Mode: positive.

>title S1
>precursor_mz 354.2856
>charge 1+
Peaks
103.0754   9999 [C5H11O2+], 237.9947   629, 175.1329   586 [C9H19O3+], 59.0494   536 [C3H7O+], 119.0701   534 [C5H11O3+],
163.1330   382, 256.8900   320, 87.0443   306
END
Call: C17H40NO6+; most likely C17H36O6 as [M+NH4]+. No structure assigned. Likely class: Organooxygen compounds. Eluted at 144 s. Collision energy 22.5.
Possible structures for C17H36O6 [M+NH4]+ (probability): CCCCOCCOCCOCOCCOCCOCCCC 28% | something else 72%

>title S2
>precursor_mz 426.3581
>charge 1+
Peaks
426.3575   9999 [C25H48NO4+ precursor], 85.0285   3244 [C4H5O2+], 367.2841   684 [C22H39O4+ (C3H9N lost)], 60.0809   600 [C3H10N+], 265.2525   229 [C18H33O+],
184.1334   208 [C10H18NO2+], 408.3817   184, 88.1119   134 [C5H14N+], 344.0524   121, 144.1016   118
END
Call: Lipid: CAR 18:1 (C25H47NO4, [M+H]+). Eluted at 125 s. Collision energy 22.5.

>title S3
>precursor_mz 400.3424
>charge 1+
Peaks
400.3419   9999 [C23H46NO4+ precursor], 85.0284   3017 [C4H5O2+], 341.2682   913 [C20H37O4+ (C3H9N lost)], 60.0810   487 [C3H10N+], 88.1123   281 [C5H14N+],
239.2372   166 [C16H31O+], 303.1853   107, 102.1281   100, 348.9799   85, 273.1447   79
END
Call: acylcarnitine; CAR 16:0; C23H45NO4; [M+H]+. Branching and the place of the chain on the backbone are not determined. Eluted at 117 s. Collision energy 22.5.

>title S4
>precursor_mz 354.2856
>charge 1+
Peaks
103.0754   9999 [C5H11O2+], 175.1325   886 [C9H19O3+], 59.0495   687 [C3H7O+], 119.0700   508 [C5H11O3+], 237.9964   497,
87.0438   491 [C4H7O2+], 256.8904   304, 163.1327   303
END
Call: C17H40NO6+; most likely C17H36O6 as [M+NH4]+. No structure assigned. Likely class: Organooxygen compounds. Eluted at 160 s. Collision energy 22.5.
Possible structures for C17H36O6 [M+NH4]+ (probability): CCCCOCCOCCOCOCCOCCOCCCC 28% | something else 72%

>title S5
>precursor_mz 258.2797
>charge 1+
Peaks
258.2789   9999 [C16H36NO+ precursor], 104.1070   1752 [C5H14NO+], 58.0656   1017 [C3H8N+], 57.0118   184
END
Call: Ion formula C16H36NO+; adduct and structure open. Eluted at 94 s. Collision energy 22.5.
Possible structures for C16H35NO [M+H]+ (probability): 3-(undecan-6-ylamino)pentan-1-ol, CCCCCC(CCCCC)NC(CC)CCO 7% | CN(C)CCCOC(C)(CC(C)(C)C)C(C)(C)C 4% | something else 89%

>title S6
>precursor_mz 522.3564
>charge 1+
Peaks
184.0734   9999 [C5H15NO4P+], 522.3535   448 [C26H53NO7P+ precursor]
END
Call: Ion formula C26H53NO7P+; adduct and structure open. Likely class: Glycerophospholipids. Eluted at 109 s. Collision energy 22.5.

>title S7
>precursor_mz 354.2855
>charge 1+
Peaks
103.0754   9999 [C5H11O2+], 175.1328   749 [C9H19O3+], 59.0495   693 [C3H7O+], 163.1331   503 [C8H19O3+], 237.9959   475,
87.0441   437 [C4H7O2+], 119.0702   417 [C5H11O3+], 274.9013   415, 256.8898   304, 101.0962   294
END
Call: C17H40NO6+; most likely C17H36O6 as [M+NH4]+. No structure assigned. Likely class: Organooxygen compounds. Eluted at 207 s. Collision energy 22.5.
Possible structures for C17H36O6 [M+NH4]+ (probability): CCCCOCCOCCOCOCCOCCOCCCC 28% | something else 72%

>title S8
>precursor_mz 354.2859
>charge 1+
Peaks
103.0754   9999 [C5H11O2+], 175.1321   690 [C9H19O3+], 59.0494   590 [C3H7O+], 119.0702   528 [C5H11O3+], 87.0440   382,
163.1328   340
END
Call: C17H40NO6+; most likely C17H36O6 as [M+NH4]+. No structure assigned. Likely class: Organooxygen compounds. Eluted at 73 s. Collision energy 22.5.
Possible structures for C17H36O6 [M+NH4]+ (probability): CCCCOCCOCCOCOCCOCCOCCCC 28% | something else 72%

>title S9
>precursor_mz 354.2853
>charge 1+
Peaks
103.0754   9999 [C5H11O2+], 175.1334   659 [C9H19O3+], 59.0494   655 [C3H7O+], 237.9966   486, 87.0439   478 [C4H7O2+],
163.1335   402 [C8H19O3+], 119.0707   374, 272.8629   253
END
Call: C17H40NO6+; most likely C17H36O6 as [M+NH4]+. No structure assigned. Likely class: Organooxygen compounds. Eluted at 121 s. Collision energy 22.5.
Possible structures for C17H36O6 [M+NH4]+ (probability): CCCCOCCOCCOCOCCOCCOCCCC 28% | something else 72%

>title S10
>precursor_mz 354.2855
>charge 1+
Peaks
103.0754   9999 [C5H11O2+], 175.1329   812 [C9H19O3+], 59.0493   657 [C3H7O+], 119.0703   549 [C5H11O3+], 237.9964   497,
87.0440   476 [C4H7O2+], 163.1326   338, 274.9006   334, 136.0484   285, 256.8900   272
END
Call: C17H40NO6+; most likely C17H36O6 as [M+NH4]+. No structure assigned. Likely class: Organooxygen compounds. Eluted at 152 s. Collision energy 22.5.
Possible structures for C17H36O6 [M+NH4]+ (probability): CCCCOCCOCCOCOCCOCCOCCCC 28% | something else 72%

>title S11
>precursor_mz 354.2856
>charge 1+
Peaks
103.0754   9999 [C5H11O2+], 175.1329   915 [C9H19O3+], 59.0494   581 [C3H7O+], 119.0703   447 [C5H11O3+], 87.0441   350,
101.0964   329, 237.9961   328, 274.9012   309, 163.1330   254, 256.8904   235
END
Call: C17H40NO6+; most likely C17H36O6 as [M+NH4]+. No structure assigned. Likely class: Organooxygen compounds. Eluted at 215 s. Collision energy 22.5.
Possible structures for C17H36O6 [M+NH4]+ (probability): CCCCOCCOCCOCOCCOCCOCCCC 28% | something else 72%

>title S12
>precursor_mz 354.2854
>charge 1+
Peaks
103.0754   9999 [C5H11O2+], 175.1330   928 [C9H19O3+], 59.0494   707 [C3H7O+], 237.9960   601, 119.0703   470 [C5H11O3+],
274.9002   433, 87.0442   419 [C4H7O2+], 272.8631   324, 163.1328   289, 256.8897   256
END
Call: C17H40NO6+; most likely C17H36O6 as [M+NH4]+. No structure assigned. Likely class: Organooxygen compounds. Eluted at 168 s. Collision energy 22.5.
Possible structures for C17H36O6 [M+NH4]+ (probability): CCCCOCCOCCOCOCCOCCOCCCC 28% | something else 72%

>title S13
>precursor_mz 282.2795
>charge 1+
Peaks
282.2788   9999 [C18H36NO+ precursor], 252.2692   1012 [C17H34N+ (CH2O lost)], 142.9485   244, 264.2669   224 [C18H34N+ (H2O lost)], 160.9077   196,
122.9725   169, 253.0256   166, 152.0325   154, 66.9931   151, 56.0499   138 [C3H6N+]
END
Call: Ion formula C18H36NO+; adduct and structure open. Eluted at 94 s. Collision energy 22.5.

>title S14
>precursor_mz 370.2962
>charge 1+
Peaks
370.2952   9999 [C21H40NO4+ precursor], 85.0285   3540 [C4H5O2+], 311.2234   615 [C18H31O4+ (C3H9N lost)], 60.0810   539 [C3H10N+], 88.1123   421 [C5H14N+],
285.9968   265, 142.0919   261, 320.9145   255, 102.1278   255 [C6H16N+], 69.8962   220
END
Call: [M+H]+ of CAR 14:1, C21H39NO4 (rule-based lipid annotation). Eluted at 70 s. Collision energy 22.5.

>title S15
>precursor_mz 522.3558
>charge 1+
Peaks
184.0733   9999 [C5H15NO4P+], 104.1070   2286 [C5H14NO+], 522.3550   2068 [C26H53NO7P+ precursor], 504.3444   412 [C26H51NO6P+ (H2O lost)]
END
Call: Ion formula C26H53NO7P+; adduct and structure open. Likely class: Glycerophospholipids. Eluted at 117 s. Collision energy 22.5.

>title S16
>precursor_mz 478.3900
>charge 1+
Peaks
88.1121   9999 [C5H14N+], 102.1276   343
END
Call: Ion formula C29H52NO4+; adduct and structure open. Eluted at 218 s. Collision energy 22.5.

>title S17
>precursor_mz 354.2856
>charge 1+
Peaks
103.0754   9999 [C5H11O2+], 175.1328   929 [C9H19O3+], 59.0494   812 [C3H7O+], 119.0701   475 [C5H11O3+], 87.0440   445 [C4H7O2+],
163.1330   426 [C8H19O3+], 88.1123   259
END
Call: C17H40NO6+; most likely C17H36O6 as [M+NH4]+. No structure assigned. Likely class: Organooxygen compounds. Eluted at 88 s. Collision energy 22.5.
Possible structures for C17H36O6 [M+NH4]+ (probability): CCCCOCCOCCOCOCCOCCOCCCC 28% | something else 72%

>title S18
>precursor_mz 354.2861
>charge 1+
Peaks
103.0754   9999 [C5H11O2+], 175.1331   725 [C9H19O3+], 59.0495   536 [C3H7O+], 119.0703   494 [C5H11O3+], 163.1329   442 [C8H19O3+],
101.0961   398, 87.0441   377
END
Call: C17H40NO6+; most likely C17H36O6 as [M+NH4]+. No structure assigned. Likely class: Organooxygen compounds. Eluted at 65 s. Collision energy 22.5.
Possible structures for C17H36O6 [M+NH4]+ (probability): CCCCOCCOCCOCOCCOCCOCCCC 28% | something else 72%

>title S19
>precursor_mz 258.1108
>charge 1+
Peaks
104.1070   9999 [C5H14NO+], 258.1099   6220 [C8H21NO6P+ precursor], 122.9244   561, 184.0734   289, 86.0965   222,
124.9998   215
END
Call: Ion formula C8H21NO6P+; adduct and structure open. Likely class: Glycerophospholipids. Eluted at 46 s. Collision energy 22.5.

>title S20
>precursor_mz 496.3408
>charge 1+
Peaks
184.0732   9999 [C5H15NO4P+], 496.3393   710 [C24H51NO7P+ precursor], 300.8618   538, 398.8315   456, 283.1757   266
END
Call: Ion formula C24H51NO7P+; adduct and structure open. Likely class: Glycerophospholipids. Eluted at 101 s. Collision energy 22.5.

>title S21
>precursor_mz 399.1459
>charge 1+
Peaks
250.0935   9999 [C10H12N5O3+], 136.0617   2444 [C5H6N5+], 298.0971   2312 [C11H16N5O3S+], 180.9038   1969, 102.0551   1712 [C4H8NO2+],
300.8624   1329, 282.8516   1131, 97.0285   781 [C5H5O2+], 158.9224   642, 264.0897   296
END
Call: Formula C15H22N6O5S, ion [M+H]+. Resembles S-adenosyl-L-methionine (C[S+](CCC(N)C(=O)[O-])CC1OC(n2cnc3c(N)ncnc32)C(O)C1O) but not peak for peak; possibly an isomer. Class: Nucleosides, nucleotides, and analogues / 5-deoxyribonucleosides. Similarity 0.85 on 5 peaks. Eluted at 56 s. Collision energy 22.5.

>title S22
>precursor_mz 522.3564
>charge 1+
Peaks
184.0729   9999 [C5H15NO4P+], 104.1069   9350 [C5H14NO+], 522.3588   6801 [C26H53NO7P+ precursor], 504.3474   1710 [C26H51NO6P+ (H2O lost)], 88.1118   1014 [C5H14N+],
460.3139   804, 293.7178   768, 363.3953   702, 352.2707   701, 299.1732   692
END
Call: Fragments are those of a lysophosphatidylcholine. Mass fits LPC 18:1, C26H52NO7P, as [M+H]+. Eluted at 132 s. Collision energy 22.5.

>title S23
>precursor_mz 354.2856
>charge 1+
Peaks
103.0754   9999 [C5H11O2+], 175.1328   872 [C9H19O3+], 59.0494   626 [C3H7O+], 119.0702   625 [C5H11O3+], 87.0441   457 [C4H7O2+],
163.1326   360, 237.9964   352, 272.8621   316, 101.0961   273, 274.8994   233
END
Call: C17H40NO6+; most likely C17H36O6 as [M+NH4]+. No structure assigned. Likely class: Organooxygen compounds. Eluted at 136 s. Collision energy 22.5.
Possible structures for C17H36O6 [M+NH4]+ (probability): CCCCOCCOCCOCOCCOCCOCCCC 28% | something else 72%

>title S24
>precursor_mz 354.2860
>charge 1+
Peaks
103.0754   9999 [C5H11O2+], 175.1329   756 [C9H19O3+], 119.0705   474 [C5H11O3+], 59.0495   462 [C3H7O+], 87.0440   448 [C4H7O2+],
163.1330   394, 101.0962   313
END
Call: C17H40NO6+; most likely C17H36O6 as [M+NH4]+. No structure assigned. Likely class: Organooxygen compounds. Eluted at 57 s. Collision energy 22.5.
Possible structures for C17H36O6 [M+NH4]+ (probability): CCCCOCCOCCOCOCCOCCOCCCC 28% | something else 72%

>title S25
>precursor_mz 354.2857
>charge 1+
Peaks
103.0754   9999 [C5H11O2+], 175.1330   716 [C9H19O3+], 59.0495   586 [C3H7O+], 87.0443   441 [C4H7O2+], 237.9970   438,
163.1333   420 [C8H19O3+], 119.0703   379, 274.9009   366, 101.0963   268, 272.8621   246
END
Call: C17H40NO6+; most likely C17H36O6 as [M+NH4]+. No structure assigned. Likely class: Organooxygen compounds. Eluted at 199 s. Collision energy 22.5.
Possible structures for C17H36O6 [M+NH4]+ (probability): CCCCOCCOCCOCOCCOCCOCCCC 28% | something else 72%

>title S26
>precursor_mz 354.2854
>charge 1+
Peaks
103.0754   9999 [C5H11O2+], 175.1323   859 [C9H19O3+], 59.0494   607 [C3H7O+], 237.9968   581, 163.1328   498 [C8H19O3+],
87.0439   493 [C4H7O2+], 119.0703   377, 101.0961   313, 274.9008   305, 272.8628   272
END
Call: C17H40NO6+; most likely C17H36O6 as [M+NH4]+. No structure assigned. Likely class: Organooxygen compounds. Eluted at 129 s. Collision energy 22.5.
Possible structures for C17H36O6 [M+NH4]+ (probability): CCCCOCCOCCOCOCCOCCOCCCC 28% | something else 72%

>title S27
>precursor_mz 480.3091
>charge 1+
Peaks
339.2892   9999 [C21H39O3+], 284.8884   1200, 62.0603   1106 [C2H8NO+], 88.1123   704 [C5H14N+], 382.8652   357,
308.2954   280, 265.2566   221, 198.0520   217, 226.9169   208
END
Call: [M+H]+ of LPE 18:1, C23H46NO7P (rule-based lipid annotation). Eluted at 123 s. Collision energy 22.5.

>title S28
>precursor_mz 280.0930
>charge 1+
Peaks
280.0917   9999 [C8H20NNaO6P+ precursor], 221.0184   9452 [C5H11NaO6P+ (*CCOP(=O)([O-])OCC(O)CO)], 104.1070   5507 [C5H14NO+ choline], 149.0233   4638, 150.0267   4204,
86.0963   673 [C5H12N+], 57.0701   364, 222.0290   292
END
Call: C8H20NO6P, seen as [M+Na]+; assigned to Glycero-3-phosphocholine, C[N+](C)(C)CCOP(=O)([O-])OCC(O)CO. Likely class: Glycerophospholipids. Eluted at 47 s. Collision energy 22.5.
Possible structures for C8H20NO6P [M+Na]+ (probability): Glycero-3-phosphocholine, C[N+](C)(C)CCOP(=O)([O-])OCC(O)CO 91% | beta-glycerylphosphocholine, C[N+](C)(C)CCOP(=O)([O-])OC(CO)CO 4% | something else 5%

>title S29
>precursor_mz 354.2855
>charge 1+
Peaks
103.0754   9999 [C5H11O2+], 175.1327   848 [C9H19O3+], 59.0494   669 [C3H7O+], 119.0703   433 [C5H11O3+], 87.0441   424 [C4H7O2+],
163.1325   341, 237.9967   329
END
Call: C17H40NO6+; most likely C17H36O6 as [M+NH4]+. No structure assigned. Likely class: Organooxygen compounds. Eluted at 96 s. Collision energy 22.5.
Possible structures for C17H36O6 [M+NH4]+ (probability): CCCCOCCOCCOCOCCOCCOCCCC 28% | something else 72%

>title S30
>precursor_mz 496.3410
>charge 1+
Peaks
184.0733   9999 [C5H15NO4P+], 104.1070   4253 [C5H14NO+], 496.3398   3696 [C24H51NO7P+ precursor], 478.3289   937 [C24H49NO6P+ (H2O lost)], 300.8627   254,
86.0966   218
END
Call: lysophosphatidylcholine; LPC 16:0; C24H50NO7P; [M+H]+. Eluted at 109 s. Collision energy 22.5.

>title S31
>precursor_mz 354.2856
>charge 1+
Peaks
103.0753   9999 [C5H11O2+], 175.1336   826 [C9H19O3+], 119.0704   576 [C5H11O3+], 59.0495   516 [C3H7O+], 237.9965   497,
163.1328   463 [C8H19O3+], 87.0441   336, 101.0961   318
END
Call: C17H40NO6+; most likely C17H36O6 as [M+NH4]+. No structure assigned. Likely class: Organooxygen compounds. Eluted at 105 s. Collision energy 22.5.
Possible structures for C17H36O6 [M+NH4]+ (probability): CCCCOCCOCCOCOCCOCCOCCCC 28% | something else 72%

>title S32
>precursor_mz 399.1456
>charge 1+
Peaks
250.0932   9999 [C10H12N5O3+], 136.0618   2600 [C5H6N5+], 180.9038   2099, 298.0959   1999 [C11H16N5O3S+], 300.8627   1832,
102.0550   1621 [C4H8NO2+], 282.8510   1394, 158.9217   1053, 97.0282   743 [C5H5O2+], 264.0910   558
END
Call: Formula C15H23N6O5S, ion [M]+. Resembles S-adenosyl-L-methionine (C[S+](CCC(N)C(=O)O)CC1OC(n2cnc3c(N)ncnc32)C(O)C1O) but not peak for peak; possibly an isomer. (5-deoxyribonucleosides). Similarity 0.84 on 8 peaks. Eluted at 72 s. Collision energy 22.5.

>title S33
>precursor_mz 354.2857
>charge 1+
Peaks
103.0754   9999 [C5H11O2+], 175.1328   756 [C9H19O3+], 59.0495   653 [C3H7O+], 119.0701   453 [C5H11O3+], 87.0442   410 [C4H7O2+],
237.9957   321, 163.1330   305, 101.0961   265, 88.1123   255, 272.8631   229
END
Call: C17H40NO6+; most likely C17H36O6 as [M+NH4]+. No structure assigned. Likely class: Organooxygen compounds. Eluted at 176 s. Collision energy 22.5.
Possible structures for C17H36O6 [M+NH4]+ (probability): CCCCOCCOCCOCOCCOCCOCCCC 28% | something else 72%

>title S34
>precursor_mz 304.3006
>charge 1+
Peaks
304.2998   9999 [C21H38N+ precursor], 212.2371   493 [C14H30N+ (C7H8 lost)], 91.0541   462 [C7H7+], 164.9303   333, 111.1169   90 [C8H15+],
142.9489   73, 206.0565   67
END
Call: Ion formula C21H38N+; adduct and structure open. Likely class: Benzene and substituted derivatives. Eluted at 73 s. Collision energy 22.5.

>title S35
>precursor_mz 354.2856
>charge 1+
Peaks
103.0754   9999 [C5H11O2+], 175.1331   785 [C9H19O3+], 59.0495   657 [C3H7O+], 119.0704   545 [C5H11O3+], 237.9958   406,
87.0440   390, 101.0961   313, 274.9012   290, 256.8893   286, 136.0483   256
END
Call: C17H40NO6+; most likely C17H36O6 as [M+NH4]+. No structure assigned. Likely class: Organooxygen compounds. Eluted at 191 s. Collision energy 22.5.
Possible structures for C17H36O6 [M+NH4]+ (probability): CCCCOCCOCCOCOCCOCCOCCCC 28% | something else 72%

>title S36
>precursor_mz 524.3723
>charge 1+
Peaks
184.0733   9999 [C5H15NO4P+], 104.1070   9120 [C5H14NO+], 524.3707   7524 [C26H55NO7P+ precursor], 506.3625   1326 [C26H53NO6P+ (H2O lost)], 341.3058   323,
86.0966   268, 102.1276   244
END
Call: Lipid: LPC 18:0 (C26H54NO7P, [M+H]+). Eluted at 165 s. Collision energy 22.5.

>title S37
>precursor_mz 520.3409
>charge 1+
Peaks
184.0733   9999 [C5H15NO4P+], 104.1070   7143 [C5H14NO+], 520.3419   5522 [C26H51NO7P+ precursor], 502.3274   870 [C26H49NO6P+ (H2O lost)], 469.2382   465,
88.1120   462 [C5H14N+], 102.1276   436 [C6H16N+], 113.1211   403, 68.0386   403, 120.1155   389
END
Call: Level 3: LPC 18:2 | C26H50NO7P | [M+H]+. Eluted at 97 s. Collision energy 22.5.

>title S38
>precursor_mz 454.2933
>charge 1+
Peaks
313.2737   9999 [C19H37O3+], 62.0603   1345 [C2H8NO+], 413.2630   363, 393.2373   352, 88.1121   330,
282.2795   310, 217.1102   242, 313.3035   201
END
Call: Lipid: LPE 16:0 (C21H44NO7P, [M+H]+). Eluted at 115 s. Collision energy 22.5.

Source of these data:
Sample origin: Homo sapiens
Instrument: Thermo Q Exactive Orbitrap
Method: Reversed phase; Acquity CSH C18 (100 x 2.1mm, 1.7um)
Time: 24 h
Strain: HepG2
Treatment: untreated control
Material: HepG2 cells
Sample metadata: variable: Control
Project: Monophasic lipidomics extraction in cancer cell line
